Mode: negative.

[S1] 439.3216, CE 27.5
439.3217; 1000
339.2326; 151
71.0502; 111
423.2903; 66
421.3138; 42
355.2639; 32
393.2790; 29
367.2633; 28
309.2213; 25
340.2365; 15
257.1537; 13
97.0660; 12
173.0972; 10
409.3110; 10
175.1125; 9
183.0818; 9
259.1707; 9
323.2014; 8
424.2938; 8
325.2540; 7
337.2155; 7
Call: Composition C29H43O3-; not identified further. Confidence 1.00.
Peak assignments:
- 71.0502: C4H7O-
- 97.0660: C6H9O-
- 173.0972: C12H13O-
- 175.1125: C12H15O-
- 183.0818: C13H11O-
- 259.1707: C17H23O2-
- 323.2014: C22H27O2-
- 325.2540: C23H33O-
- 339.2326: C23H31O2-
- 355.2639: C24H35O2- loss of C5H8O
- 409.3110: C28H41O2- loss of CH2O
- 423.2903: C28H39O3- loss of CH4
- 439.3217: precursor

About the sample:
Species named by the depositors: Rosa multiflora
Instrument: Q Exactive
Study: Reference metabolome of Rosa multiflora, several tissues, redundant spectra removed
